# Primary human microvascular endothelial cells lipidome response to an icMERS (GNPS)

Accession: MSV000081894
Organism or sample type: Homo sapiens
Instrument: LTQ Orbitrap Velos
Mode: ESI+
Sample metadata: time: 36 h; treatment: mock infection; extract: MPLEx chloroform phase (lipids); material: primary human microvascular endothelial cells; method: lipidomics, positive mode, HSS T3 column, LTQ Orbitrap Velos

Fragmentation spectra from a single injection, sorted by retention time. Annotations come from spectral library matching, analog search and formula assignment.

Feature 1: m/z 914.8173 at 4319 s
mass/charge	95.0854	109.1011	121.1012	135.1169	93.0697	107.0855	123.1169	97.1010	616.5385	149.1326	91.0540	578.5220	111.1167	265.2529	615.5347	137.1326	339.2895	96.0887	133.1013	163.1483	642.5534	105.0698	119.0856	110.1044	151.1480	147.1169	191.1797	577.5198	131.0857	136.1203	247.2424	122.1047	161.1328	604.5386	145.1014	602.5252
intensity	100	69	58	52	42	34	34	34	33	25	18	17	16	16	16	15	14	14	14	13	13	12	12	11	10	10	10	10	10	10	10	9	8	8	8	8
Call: C58H104O6, [M+NH4]+: TG 55:4 or an isomer (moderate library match). Compound class: triacylglycerol.
Fragment ions: m/z 91.0540 C7H7+; m/z 93.0697 C7H9+; m/z 95.0854 C7H11+; m/z 97.1010 C7H13+; m/z 105.0698 C8H9+; m/z 107.0855 C8H11+; m/z 109.1011 C8H13+; m/z 111.1167 C8H15+; m/z 119.0856 C9H11+; m/z 121.1012 C9H13+; m/z 123.1169 C9H15+; m/z 131.0857 C10H11+; m/z 133.1013 C10H13+; m/z 135.1169 C10H15+; m/z 137.1326 C10H17+; m/z 145.1014 C11H13+; m/z 147.1169 C11H15+; m/z 149.1326 C11H17+; m/z 151.1480 C11H19+; m/z 161.1328 C12H17+; m/z 163.1483 C12H19+; m/z 191.1797 C14H23+; m/z 247.2424 C18H31+; m/z 265.2529 C18H33O+; m/z 339.2895 C21H39O3+; m/z 577.5198 C37H69O4+; m/z 615.5347 C40H71O4+

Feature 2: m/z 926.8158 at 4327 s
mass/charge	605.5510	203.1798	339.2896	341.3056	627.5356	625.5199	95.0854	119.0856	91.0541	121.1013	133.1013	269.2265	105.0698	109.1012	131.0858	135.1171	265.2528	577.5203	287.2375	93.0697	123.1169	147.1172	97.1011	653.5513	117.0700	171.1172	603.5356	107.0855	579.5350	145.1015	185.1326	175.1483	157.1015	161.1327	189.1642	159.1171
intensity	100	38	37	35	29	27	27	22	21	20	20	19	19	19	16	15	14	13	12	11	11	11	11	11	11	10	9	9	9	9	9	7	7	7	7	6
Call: [M+NH4]+ of TG 56:5, C59H104O6 (rule-based lipid annotation).
Fragment ions: m/z 91.0541 C7H7+; m/z 93.0697 C7H9+; m/z 95.0854 C7H11+; m/z 97.1011 C7H13+; m/z 105.0698 C8H9+; m/z 107.0855 C8H11+; m/z 109.1012 C8H13+; m/z 117.0700 C9H9+; m/z 119.0856 C9H11+; m/z 121.1013 C9H13+; m/z 123.1169 C9H15+; m/z 131.0858 C10H11+; m/z 133.1013 C10H13+; m/z 135.1171 C10H15+; m/z 145.1015 C11H13+; m/z 147.1172 C11H15+; m/z 157.1015 C12H13+; m/z 159.1171 C12H15+; m/z 161.1327 C12H17+; m/z 171.1172 C13H15+; m/z 175.1483 C13H19+; m/z 185.1326 C14H17+; m/z 189.1642 C14H21+; m/z 203.1798 C15H23+; m/z 265.2528 C18H33O+; m/z 269.2265 C20H29+; m/z 287.2375 C20H31O+; m/z 339.2896 C21H39O3+; m/z 341.3056 C21H41O3+; m/z 577.5203 C37H69O4+; m/z 579.5350 C37H71O4+; m/z 603.5356 C39H71O4+; m/z 605.5510 C39H73O4+; m/z 625.5199 C41H69O4+; m/z 627.5356 C41H71O4+; m/z 653.5513 C43H73O4+

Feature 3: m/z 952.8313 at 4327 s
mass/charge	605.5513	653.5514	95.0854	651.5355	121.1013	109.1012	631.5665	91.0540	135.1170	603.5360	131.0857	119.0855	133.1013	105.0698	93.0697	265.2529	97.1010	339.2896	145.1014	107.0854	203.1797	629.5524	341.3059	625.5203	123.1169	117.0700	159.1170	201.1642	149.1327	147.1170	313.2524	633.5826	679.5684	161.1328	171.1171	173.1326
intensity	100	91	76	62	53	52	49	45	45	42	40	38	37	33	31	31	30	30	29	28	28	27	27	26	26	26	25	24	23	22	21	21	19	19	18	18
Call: Lipid: TG 58:6 (C61H106O6, [M+NH4]+).
Fragment ions: m/z 91.0540 C7H7+; m/z 93.0697 C7H9+; m/z 95.0854 C7H11+; m/z 97.1010 C7H13+; m/z 105.0698 C8H9+; m/z 107.0854 C8H11+; m/z 109.1012 C8H13+; m/z 117.0700 C9H9+; m/z 119.0855 C9H11+; m/z 121.1013 C9H13+; m/z 123.1169 C9H15+; m/z 131.0857 C10H11+; m/z 133.1013 C10H13+; m/z 135.1170 C10H15+; m/z 145.1014 C11H13+; m/z 147.1170 C11H15+; m/z 149.1327 C11H17+; m/z 159.1170 C12H15+; m/z 161.1328 C12H17+; m/z 171.1171 C13H15+; m/z 173.1326 C13H17+; m/z 201.1642 C15H21+; m/z 203.1797 C15H23+; m/z 265.2529 C18H33O+; m/z 313.2524 C22H33O+; m/z 339.2896 C21H39O3+; m/z 341.3059 C21H41O3+; m/z 603.5360 C39H71O4+; m/z 605.5513 C39H73O4+; m/z 625.5203 C41H69O4+; m/z 629.5524 C41H73O4+; m/z 631.5665 C41H75O4+; m/z 633.5826 C41H77O4+; m/z 651.5355 C43H71O4+; m/z 653.5514 C43H73O4+; m/z 679.5684 C45H75O4+

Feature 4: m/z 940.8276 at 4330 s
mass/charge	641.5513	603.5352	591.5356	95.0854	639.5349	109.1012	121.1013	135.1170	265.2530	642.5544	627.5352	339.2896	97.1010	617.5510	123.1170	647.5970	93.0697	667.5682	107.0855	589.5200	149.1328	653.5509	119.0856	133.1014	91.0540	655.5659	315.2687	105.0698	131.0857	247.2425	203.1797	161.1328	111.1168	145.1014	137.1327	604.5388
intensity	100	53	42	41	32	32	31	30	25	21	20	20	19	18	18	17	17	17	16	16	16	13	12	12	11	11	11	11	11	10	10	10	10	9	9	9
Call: [M+NH4]+ of TG 57:5, C60H106O6 (rule-based lipid annotation).
Fragment ions: m/z 91.0540 C7H7+; m/z 93.0697 C7H9+; m/z 95.0854 C7H11+; m/z 97.1010 C7H13+; m/z 105.0698 C8H9+; m/z 107.0855 C8H11+; m/z 109.1012 C8H13+; m/z 111.1168 C8H15+; m/z 119.0856 C9H11+; m/z 121.1013 C9H13+; m/z 123.1170 C9H15+; m/z 131.0857 C10H11+; m/z 133.1014 C10H13+; m/z 135.1170 C10H15+; m/z 137.1327 C10H17+; m/z 145.1014 C11H13+; m/z 149.1328 C11H17+; m/z 161.1328 C12H17+; m/z 203.1797 C15H23+; m/z 247.2425 C18H31+; m/z 265.2530 C18H33O+; m/z 315.2687 C22H35O+; m/z 339.2896 C21H39O3+; m/z 589.5200 C38H69O4+; m/z 591.5356 C38H71O4+; m/z 603.5352 C39H71O4+; m/z 617.5510 C40H73O4+; m/z 627.5352 C41H71O4+; m/z 639.5349 C42H71O4+; m/z 641.5513 C42H73O4+; m/z 647.5970 C42H79O4+; m/z 653.5509 C43H73O4+; m/z 655.5659 C43H75O4+; m/z 667.5682 C44H75O4+

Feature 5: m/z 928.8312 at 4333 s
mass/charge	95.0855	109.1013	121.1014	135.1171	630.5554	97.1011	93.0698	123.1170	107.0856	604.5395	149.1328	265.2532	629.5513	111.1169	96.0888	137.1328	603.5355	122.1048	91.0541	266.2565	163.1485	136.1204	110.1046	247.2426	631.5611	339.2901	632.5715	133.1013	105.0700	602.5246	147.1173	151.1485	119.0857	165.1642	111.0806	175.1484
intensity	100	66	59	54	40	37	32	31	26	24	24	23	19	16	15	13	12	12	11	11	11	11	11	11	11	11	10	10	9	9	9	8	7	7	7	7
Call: [M+NH4]+ of C59H106O6. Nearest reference: TG 56:4; the fit is partial. Class: triacylglycerol.
Fragment ions: m/z 91.0541 C7H7+; m/z 93.0698 C7H9+; m/z 95.0855 C7H11+; m/z 97.1011 C7H13+; m/z 105.0700 C8H9+; m/z 107.0856 C8H11+; m/z 109.1013 C8H13+; m/z 111.1169 C8H15+; m/z 119.0857 C9H11+; m/z 121.1014 C9H13+; m/z 123.1170 C9H15+; m/z 133.1013 C10H13+; m/z 135.1171 C10H15+; m/z 137.1328 C10H17+; m/z 147.1173 C11H15+; m/z 149.1328 C11H17+; m/z 151.1485 C11H19+; m/z 163.1485 C12H19+; m/z 165.1642 C12H21+; m/z 175.1484 C13H19+; m/z 247.2426 C18H31+; m/z 265.2532 C18H33O+; m/z 339.2901 C21H39O3+; m/z 603.5355 C39H71O4+; m/z 604.5395 C39H72O4+•; m/z 629.5513 C41H73O4+; m/z 630.5554 C41H74O4+•

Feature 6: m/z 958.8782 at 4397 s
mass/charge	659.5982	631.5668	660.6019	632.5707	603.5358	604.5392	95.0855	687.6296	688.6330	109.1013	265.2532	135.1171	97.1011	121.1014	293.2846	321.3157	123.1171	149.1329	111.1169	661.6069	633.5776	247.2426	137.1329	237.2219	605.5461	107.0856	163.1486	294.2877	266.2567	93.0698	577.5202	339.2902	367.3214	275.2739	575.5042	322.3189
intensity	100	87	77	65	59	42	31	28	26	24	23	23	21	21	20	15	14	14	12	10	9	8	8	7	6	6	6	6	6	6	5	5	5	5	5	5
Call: [M+NH4]+ of TG 58:3, C61H112O6 (rule-based lipid annotation). Sum composition; the individual chains are not resolved.
Fragment ions: m/z 93.0698 C7H9+; m/z 95.0855 C7H11+; m/z 97.1011 C7H13+; m/z 107.0856 C8H11+; m/z 109.1013 C8H13+; m/z 111.1169 C8H15+; m/z 121.1014 C9H13+; m/z 123.1171 C9H15+; m/z 135.1171 C10H15+; m/z 137.1329 C10H17+; m/z 149.1329 C11H17+; m/z 163.1486 C12H19+; m/z 237.2219 C16H29O+; m/z 247.2426 C18H31+; m/z 265.2532 C18H33O+; m/z 275.2739 C20H35+; m/z 293.2846 C20H37O+; m/z 321.3157 C22H41O+; m/z 339.2902 C21H39O3+; m/z 367.3214 C23H43O3+; m/z 575.5042 C37H67O4+; m/z 577.5202 C37H69O4+; m/z 603.5358 C39H71O4+; m/z 631.5668 C41H75O4+; m/z 632.5707 C41H76O4+•; m/z 659.5982 C43H79O4+; m/z 660.6019 C43H80O4+•; m/z 687.6296 C45H83O4+; m/z 688.6330 C45H84O4+•

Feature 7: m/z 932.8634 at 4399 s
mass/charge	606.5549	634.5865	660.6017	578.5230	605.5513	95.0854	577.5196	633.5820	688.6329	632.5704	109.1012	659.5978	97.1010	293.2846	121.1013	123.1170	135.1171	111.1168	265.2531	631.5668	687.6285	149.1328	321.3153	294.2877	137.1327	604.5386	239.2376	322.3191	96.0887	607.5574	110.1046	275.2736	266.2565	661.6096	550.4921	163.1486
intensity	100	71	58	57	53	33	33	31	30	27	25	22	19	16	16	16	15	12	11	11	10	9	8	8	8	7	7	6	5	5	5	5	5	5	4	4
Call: Lipid: TG 56:2 (C59H110O6, [M+NH4]+). Only the total of carbons and double bonds is known.
Fragment ions: m/z 95.0854 C7H11+; m/z 97.1010 C7H13+; m/z 109.1012 C8H13+; m/z 111.1168 C8H15+; m/z 121.1013 C9H13+; m/z 123.1170 C9H15+; m/z 135.1171 C10H15+; m/z 137.1327 C10H17+; m/z 149.1328 C11H17+; m/z 163.1486 C12H19+; m/z 239.2376 C16H31O+; m/z 265.2531 C18H33O+; m/z 275.2736 C20H35+; m/z 293.2846 C20H37O+; m/z 321.3153 C22H41O+; m/z 577.5196 C37H69O4+; m/z 605.5513 C39H73O4+; m/z 631.5668 C41H75O4+; m/z 633.5820 C41H77O4+; m/z 659.5978 C43H79O4+; m/z 660.6017 C43H80O4+•; m/z 661.6096 C43H81O4+; m/z 687.6285 C45H83O4+; m/z 688.6329 C45H84O4+•

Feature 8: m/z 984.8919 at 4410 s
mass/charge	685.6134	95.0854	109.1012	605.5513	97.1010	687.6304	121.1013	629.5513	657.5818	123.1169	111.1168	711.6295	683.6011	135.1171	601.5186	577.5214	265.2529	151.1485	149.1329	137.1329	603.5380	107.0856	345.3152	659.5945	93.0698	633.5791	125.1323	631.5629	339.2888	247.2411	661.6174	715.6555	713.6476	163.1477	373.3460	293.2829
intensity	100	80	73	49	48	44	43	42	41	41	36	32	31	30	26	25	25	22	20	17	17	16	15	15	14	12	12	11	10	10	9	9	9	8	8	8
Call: Lipid: TG 60:4 (C63H114O6, [M+NH4]+). Only the total of carbons and double bonds is known.
Fragment ions: m/z 93.0698 C7H9+; m/z 95.0854 C7H11+; m/z 97.1010 C7H13+; m/z 107.0856 C8H11+; m/z 109.1012 C8H13+; m/z 111.1168 C8H15+; m/z 121.1013 C9H13+; m/z 123.1169 C9H15+; m/z 125.1323 C9H17+; m/z 135.1171 C10H15+; m/z 137.1329 C10H17+; m/z 149.1329 C11H17+; m/z 151.1485 C11H19+; m/z 163.1477 C12H19+; m/z 247.2411 C18H31+; m/z 265.2529 C18H33O+; m/z 293.2829 C20H37O+; m/z 339.2888 C21H39O3+; m/z 345.3152 C24H41O+; m/z 373.3460 C26H45O+; m/z 577.5214 C37H69O4+; m/z 601.5186 C39H69O4+; m/z 603.5380 C39H71O4+; m/z 605.5513 C39H73O4+; m/z 629.5513 C41H73O4+; m/z 631.5629 C41H75O4+; m/z 633.5791 C41H77O4+; m/z 657.5818 C43H77O4+; m/z 659.5945 C43H79O4+; m/z 661.6174 C43H81O4+; m/z 683.6011 C45H79O4+; m/z 685.6134 C45H81O4+; m/z 687.6304 C45H83O4+; m/z 711.6295 C47H83O4+; m/z 713.6476 C47H85O4+

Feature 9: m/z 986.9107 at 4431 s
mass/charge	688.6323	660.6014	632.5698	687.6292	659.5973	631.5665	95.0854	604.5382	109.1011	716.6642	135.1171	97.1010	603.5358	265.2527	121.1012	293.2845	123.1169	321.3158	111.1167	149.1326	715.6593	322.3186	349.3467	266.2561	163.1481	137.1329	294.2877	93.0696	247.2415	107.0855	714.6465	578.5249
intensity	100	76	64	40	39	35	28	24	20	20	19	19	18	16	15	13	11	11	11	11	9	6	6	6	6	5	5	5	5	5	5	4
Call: Lipid: TG 60:3 (C63H116O6, [M+NH4]+).
Fragment ions: m/z 93.0696 C7H9+; m/z 95.0854 C7H11+; m/z 97.1010 C7H13+; m/z 107.0855 C8H11+; m/z 109.1011 C8H13+; m/z 111.1167 C8H15+; m/z 121.1012 C9H13+; m/z 123.1169 C9H15+; m/z 135.1171 C10H15+; m/z 137.1329 C10H17+; m/z 149.1326 C11H17+; m/z 163.1481 C12H19+; m/z 247.2415 C18H31+; m/z 265.2527 C18H33O+; m/z 293.2845 C20H37O+; m/z 321.3158 C22H41O+; m/z 349.3467 C24H45O+; m/z 603.5358 C39H71O4+; m/z 631.5665 C41H75O4+; m/z 659.5973 C43H79O4+; m/z 687.6292 C45H83O4+; m/z 715.6593 C47H87O4+; m/z 716.6642 C47H88O4+•

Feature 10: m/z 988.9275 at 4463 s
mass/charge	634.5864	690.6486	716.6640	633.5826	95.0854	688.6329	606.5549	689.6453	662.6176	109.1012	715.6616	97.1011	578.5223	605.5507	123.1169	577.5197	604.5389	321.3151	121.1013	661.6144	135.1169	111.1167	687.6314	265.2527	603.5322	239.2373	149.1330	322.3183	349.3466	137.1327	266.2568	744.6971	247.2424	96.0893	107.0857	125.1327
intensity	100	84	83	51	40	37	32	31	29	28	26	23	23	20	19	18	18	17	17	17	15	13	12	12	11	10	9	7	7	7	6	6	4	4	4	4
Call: [M+NH4]+ of TG 60:2, C63H118O6 (rule-based lipid annotation). Sum composition; the individual chains are not resolved.
Fragment ions: m/z 95.0854 C7H11+; m/z 97.1011 C7H13+; m/z 107.0857 C8H11+; m/z 109.1012 C8H13+; m/z 111.1167 C8H15+; m/z 121.1013 C9H13+; m/z 123.1169 C9H15+; m/z 125.1327 C9H17+; m/z 135.1169 C10H15+; m/z 137.1327 C10H17+; m/z 149.1330 C11H17+; m/z 239.2373 C16H31O+; m/z 247.2424 C18H31+; m/z 265.2527 C18H33O+; m/z 321.3151 C22H41O+; m/z 349.3466 C24H45O+; m/z 577.5197 C37H69O4+; m/z 603.5322 C39H71O4+; m/z 605.5507 C39H73O4+; m/z 633.5826 C41H77O4+; m/z 661.6144 C43H81O4+; m/z 687.6314 C45H83O4+; m/z 688.6329 C45H84O4+•; m/z 689.6453 C45H85O4+; m/z 715.6616 C47H87O4+

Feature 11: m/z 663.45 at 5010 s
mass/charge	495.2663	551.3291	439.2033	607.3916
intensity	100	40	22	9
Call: [M+H]+ of Tris(2,4-di-tert-butylphenyl)phosphate (C42H63O4P); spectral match. O(c1ccc(C(C)(C)C)cc1C(C)(C)C)P(=O)(Oc1ccc(C(C)(C)C)cc1C(C)(C)C)Oc1ccc(C(C)(C)C)cc1C(C)(C)C. (Organic phosphoric acids and derivatives).
Fragment ions: m/z 439.2033 C26H32O4P+; m/z 495.2663 C30H40O4P+; m/z 551.3291 C34H48O4P+; m/z 607.3916 C38H56O4P+ (loss of C4H8)

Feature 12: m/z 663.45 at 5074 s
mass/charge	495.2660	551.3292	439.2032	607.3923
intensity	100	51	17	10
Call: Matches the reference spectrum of Tris(2,4-di-tert-butylphenyl)phosphate. Formula C42H63O4P, ion [M+H]+, structure CC(C)(C)c1ccc(OP(=O)(Oc2ccc(C(C)(C)C)cc2C(C)(C)C)Oc2ccc(C(C)(C)C)cc2C(C)(C)C)c(C(C)(C)C)c1. Compound class: Organic acids and derivatives / Organic phosphoric acids and derivatives.
Fragment ions: m/z 439.2032 C26H32O4P+; m/z 495.2660 C30H40O4P+; m/z 551.3292 C34H48O4P+; m/z 607.3923 C38H56O4P+ (loss of C4H8)
